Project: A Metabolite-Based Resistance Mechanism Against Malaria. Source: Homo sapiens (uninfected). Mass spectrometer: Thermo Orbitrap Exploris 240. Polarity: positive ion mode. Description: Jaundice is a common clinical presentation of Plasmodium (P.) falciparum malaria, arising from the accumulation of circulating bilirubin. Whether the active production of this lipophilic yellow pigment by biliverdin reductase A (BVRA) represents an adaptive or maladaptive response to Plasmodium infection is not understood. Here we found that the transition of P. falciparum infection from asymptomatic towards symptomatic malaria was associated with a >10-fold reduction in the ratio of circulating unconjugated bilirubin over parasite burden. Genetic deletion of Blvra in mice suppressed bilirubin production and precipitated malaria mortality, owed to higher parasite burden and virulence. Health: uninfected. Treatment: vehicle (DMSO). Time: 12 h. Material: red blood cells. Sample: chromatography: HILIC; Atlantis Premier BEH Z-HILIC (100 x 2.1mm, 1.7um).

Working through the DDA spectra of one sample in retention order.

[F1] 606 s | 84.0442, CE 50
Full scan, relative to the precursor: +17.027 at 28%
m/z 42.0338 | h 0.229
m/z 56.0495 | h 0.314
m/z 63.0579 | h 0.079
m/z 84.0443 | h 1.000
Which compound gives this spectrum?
Ion formula C4H6NO+; adduct and structure open. May be an in-source fragment.
Peak assignments: 84.0443 precursor; 56.0495 C3H6N+ (loss of CO); 42.0338 C2H4N+ (loss of C2H2O)

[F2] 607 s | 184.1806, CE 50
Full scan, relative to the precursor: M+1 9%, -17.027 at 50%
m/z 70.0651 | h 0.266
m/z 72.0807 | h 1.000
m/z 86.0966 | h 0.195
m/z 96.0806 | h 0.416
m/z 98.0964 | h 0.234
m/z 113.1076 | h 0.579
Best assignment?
C10H22N3+; most likely C10H21N3 as [M+H]+. No structure assigned.
Peak assignments: 113.1076 C6H13N2+ (loss of C4H9N); 98.0964 C6H12N+ (loss of C4H10N2); 96.0806 C6H10N+ (loss of C4H12N2); 86.0966 C5H12N+ (loss of C5H10N2); 72.0807 C4H10N+; 70.0651 C4H8N+
Ranked candidates for C10H21N3 [M+H]+: N'-(3,4,5,6-tetrahydro-2H-azepin-7-yl)butane-1,4-diamine, NCCCCNC1=NCCCCC1 (0.18); other (0.82)

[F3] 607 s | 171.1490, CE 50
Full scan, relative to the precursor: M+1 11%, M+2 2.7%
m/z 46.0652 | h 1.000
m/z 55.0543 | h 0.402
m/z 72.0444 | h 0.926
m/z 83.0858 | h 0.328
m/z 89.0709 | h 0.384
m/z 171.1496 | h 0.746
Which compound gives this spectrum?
Best structure, with high confidence: 3-Cyclohexyl-1,1-dimethylurea, CN(C)C(=O)NC1CCCCC1 (C9H18N2O, [M+H]+).
Peak assignments: 171.1496 precursor; 89.0709 C3H9N2O+ (loss of C6H10); 83.0858 C6H11+ (loss of C3H8N2O); 72.0444 C3H6NO+ (loss of C6H13N); 55.0543 C4H7+; 46.0652 C2H8N+
Ranked candidates for C9H18N2O [M+H]+: 3-Cyclohexyl-1,1-dimethylurea, CN(C)C(=O)NC1CCCCC1 (0.92); other (0.08)

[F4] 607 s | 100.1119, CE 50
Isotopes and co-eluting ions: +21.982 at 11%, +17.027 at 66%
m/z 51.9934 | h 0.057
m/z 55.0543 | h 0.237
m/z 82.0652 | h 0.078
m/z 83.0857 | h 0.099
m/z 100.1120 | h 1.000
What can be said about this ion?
Ion formula C6H14N+; adduct and structure open.
Peak assignments: 100.1120 precursor; 83.0857 C6H11+ (loss of NH3); 55.0543 C4H7+ (loss of C2H7N)

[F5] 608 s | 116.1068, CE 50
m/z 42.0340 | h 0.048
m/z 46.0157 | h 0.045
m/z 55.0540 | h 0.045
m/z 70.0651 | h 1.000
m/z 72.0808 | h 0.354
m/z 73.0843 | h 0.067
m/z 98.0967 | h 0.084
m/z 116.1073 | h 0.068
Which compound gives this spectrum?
Ion formula C6H14NO+; adduct and structure open.
Peak assignments: 116.1073 precursor; 98.0967 C6H12N+ (loss of H2O); 72.0808 C4H10N+ (loss of C2H4O); 70.0651 C4H8N+ (loss of C2H6O); 55.0540 C4H7+ (loss of C2H7NO); 42.0340 C2H4N+ (loss of C4H10O)

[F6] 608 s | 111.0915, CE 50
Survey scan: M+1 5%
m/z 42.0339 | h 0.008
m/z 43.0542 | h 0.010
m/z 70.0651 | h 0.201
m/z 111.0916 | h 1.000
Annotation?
Ion formula C6H11N2+; adduct and structure open.
Peak assignments: 111.0916 precursor; 70.0651 C4H8N+ (loss of C2H3N); 43.0542 C3H7+ (loss of C3H4N2); 42.0339 C2H4N+ (loss of C4H7N)

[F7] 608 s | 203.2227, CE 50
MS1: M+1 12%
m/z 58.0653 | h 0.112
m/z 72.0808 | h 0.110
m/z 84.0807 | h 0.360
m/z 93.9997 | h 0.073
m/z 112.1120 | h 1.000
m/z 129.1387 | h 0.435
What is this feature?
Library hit: Spermine; C10H26N4; [M+H]+; NCCCNCCCCNCCCN.
Peak assignments: 129.1387 C7H17N2+ (loss of C3H10N2); 84.0807 C5H10N+; 72.0808 C4H10N+; 58.0653 C3H8N+

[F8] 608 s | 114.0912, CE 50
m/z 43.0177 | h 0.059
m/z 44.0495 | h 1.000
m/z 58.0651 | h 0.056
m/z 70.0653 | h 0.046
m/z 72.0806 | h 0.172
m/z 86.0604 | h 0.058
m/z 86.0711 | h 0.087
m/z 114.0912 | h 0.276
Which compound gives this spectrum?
Ion formula C6H12NO+; adduct and structure open.
Peak assignments: 114.0912 precursor; 86.0604 C4H8NO+ (loss of C2H4); 72.0806 C4H10N+ (loss of C2H2O); 70.0653 C4H8N+ (loss of C2H4O); 58.0651 C3H8N+ (loss of C3H4O); 44.0495 C2H6N+ (loss of C4H6O); 43.0177 C2H3O+ (loss of C4H9N)

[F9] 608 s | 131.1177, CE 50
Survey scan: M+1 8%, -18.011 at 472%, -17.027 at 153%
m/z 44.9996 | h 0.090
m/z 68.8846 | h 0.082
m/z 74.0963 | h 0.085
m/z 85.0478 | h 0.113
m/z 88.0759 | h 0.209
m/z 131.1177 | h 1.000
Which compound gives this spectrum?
Ion formula C6H15N2O+; adduct and structure open. May be an in-source fragment.
Peak assignments: 131.1177 precursor; 88.0759 C4H10NO+ (loss of C2H5N); 74.0963 C4H12N+ (loss of C2H3NO)

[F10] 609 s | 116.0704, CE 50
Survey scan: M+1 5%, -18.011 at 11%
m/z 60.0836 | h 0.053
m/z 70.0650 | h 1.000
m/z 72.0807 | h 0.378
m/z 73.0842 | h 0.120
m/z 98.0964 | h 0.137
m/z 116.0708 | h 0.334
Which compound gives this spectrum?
Best structure, with high confidence: Proline, O=C(O)C1CCCN1 (C5H9NO2, [M+H]+). Likely class: Carboxylic acids and derivatives.
Peak assignments: 116.0708 precursor; 72.0807 C4H10N+ (loss of CO2); 70.0650 C4H8N+ pyrrolinium (proline/pyrrolidine immonium)
Ranked candidates for C5H9NO2 [M+H]+: Proline, O=C(O)C1CCCN1 (0.94); other (0.06)

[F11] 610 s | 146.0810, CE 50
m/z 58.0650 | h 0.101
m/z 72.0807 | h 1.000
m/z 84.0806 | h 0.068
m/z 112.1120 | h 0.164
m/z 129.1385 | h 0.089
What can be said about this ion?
C6H12NO3+; most likely C6H11NO3 as [M+H]+. No structure assigned. Likely class: Carboxylic acids and derivatives.
Peak assignments: 84.0806 C5H10N+ (loss of CH2O3); 72.0807 C4H10N+ (loss of C2H2O3); 58.0650 C3H8N+ (loss of C3H4O3)

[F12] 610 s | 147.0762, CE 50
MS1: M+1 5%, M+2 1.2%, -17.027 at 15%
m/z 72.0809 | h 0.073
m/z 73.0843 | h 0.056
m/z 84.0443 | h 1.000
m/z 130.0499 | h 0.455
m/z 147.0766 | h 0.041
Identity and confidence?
Putatively Glutamine (C5H10N2O3, [M+H]+): N=C(O)CCC(N)C(=O)O.
Peak assignments: 147.0766 precursor; 130.0499 C5H8NO3+ (loss of NH3); 84.0443 C4H6NO+ (loss of CH5NO2)

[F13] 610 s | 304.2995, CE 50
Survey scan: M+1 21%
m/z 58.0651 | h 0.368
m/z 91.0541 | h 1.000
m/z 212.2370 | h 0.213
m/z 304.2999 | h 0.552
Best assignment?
Benzododecinium, CCCCCCCCCCCC[N+](C)(C)Cc1ccccc1 or a close isomer (C21H38N, [M]+).
Peak assignments: 304.2999 precursor; 212.2370 C14H30N+ (loss of C7H8); 91.0541 C7H7+; 58.0651 C3H8N+
Ranked candidates for C21H38N [M]+: Benzododecinium, CCCCCCCCCCCC[N+](C)(C)Cc1ccccc1 (0.97); other (0.03)

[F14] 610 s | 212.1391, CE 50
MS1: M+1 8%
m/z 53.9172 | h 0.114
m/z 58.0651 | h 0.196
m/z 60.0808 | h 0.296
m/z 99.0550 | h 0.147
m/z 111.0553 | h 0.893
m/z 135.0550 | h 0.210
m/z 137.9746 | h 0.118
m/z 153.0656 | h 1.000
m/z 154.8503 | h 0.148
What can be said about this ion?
Ion formula C10H18N3O2+; adduct and structure open.
Peak assignments: 153.0656 C7H9N2O2+ (loss of C3H9N); 135.0550 C7H7N2O+ (loss of C3H11NO); 111.0553 C5H7N2O+; 99.0550 C4H7N2O+; 60.0808 C3H10N+; 58.0651 C3H8N+

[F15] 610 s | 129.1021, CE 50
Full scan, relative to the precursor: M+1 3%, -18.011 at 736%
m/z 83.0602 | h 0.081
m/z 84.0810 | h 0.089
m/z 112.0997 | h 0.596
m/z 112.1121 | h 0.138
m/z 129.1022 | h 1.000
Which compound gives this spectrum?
Ion formula C6H13N2O+; adduct and structure open.
Peak assignments: 129.1022 precursor; 84.0810 C5H10N+ (loss of CH3NO); 83.0602 C4H7N2+ (loss of C2H6O)
Ranked candidates for C6H12N2O [M+H]+: 1-oxido-4-aza-1-azoniabicyclo[2.2.2]octane, [O-][N+]12CCN(CC1)CC2 (0.22); 6-hydroxy-1,6-diazabicyclo[3.2.1]octane, ON1CN2CCCC1C2 (0.04); other (0.74)

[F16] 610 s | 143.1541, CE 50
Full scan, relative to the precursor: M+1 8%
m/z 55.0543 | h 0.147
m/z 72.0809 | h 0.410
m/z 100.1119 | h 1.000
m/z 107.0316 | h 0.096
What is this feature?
Ion formula C8H19N2+; adduct and structure open.
Peak assignments: 100.1119 C6H14N+ (loss of C2H5N); 72.0809 C4H10N+ (loss of C4H9N); 55.0543 C4H7+ (loss of C4H12N2)

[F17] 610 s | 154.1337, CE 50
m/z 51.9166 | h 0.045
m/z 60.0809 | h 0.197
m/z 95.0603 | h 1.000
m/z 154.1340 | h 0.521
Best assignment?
Ion formula C8H16N3+; adduct and structure open. May be an in-source fragment.
Peak assignments: 154.1340 precursor; 95.0603 C5H7N2+ (loss of C3H9N); 60.0809 C3H10N+ (loss of C5H6N2)

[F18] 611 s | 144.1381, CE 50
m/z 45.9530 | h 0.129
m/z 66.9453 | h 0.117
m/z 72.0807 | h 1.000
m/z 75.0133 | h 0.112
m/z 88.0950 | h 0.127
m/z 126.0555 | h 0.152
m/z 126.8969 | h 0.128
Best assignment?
Ion formula C8H18NO+; adduct and structure open.
Peak assignments: 72.0807 C4H10N+ (loss of C4H8O)

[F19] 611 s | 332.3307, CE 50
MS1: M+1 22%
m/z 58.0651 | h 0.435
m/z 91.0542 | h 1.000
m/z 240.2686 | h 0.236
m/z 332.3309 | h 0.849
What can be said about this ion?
Ion formula C23H42N+; adduct and structure open. Likely class: Benzene and substituted derivatives.
Peak assignments: 332.3309 precursor; 240.2686 C16H34N+ (loss of C7H8); 91.0542 C7H7+; 58.0651 C3H8N+

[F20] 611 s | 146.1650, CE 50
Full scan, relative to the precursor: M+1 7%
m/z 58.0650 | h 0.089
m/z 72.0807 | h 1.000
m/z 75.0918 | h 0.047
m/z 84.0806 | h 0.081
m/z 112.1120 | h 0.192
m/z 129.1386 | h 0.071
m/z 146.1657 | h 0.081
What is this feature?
Level 2: spermidine | C7H19N3 | [M+H]+ | NCCCCNCCCN.
Peak assignments: 146.1657 precursor; 129.1386 C7H17N2+ (loss of NH3); 75.0918 C3H11N2+ (loss of C4H9N); 72.0807 C4H10N+ (loss of C3H10N2); 58.0650 C3H8N+ (loss of C4H12N2)
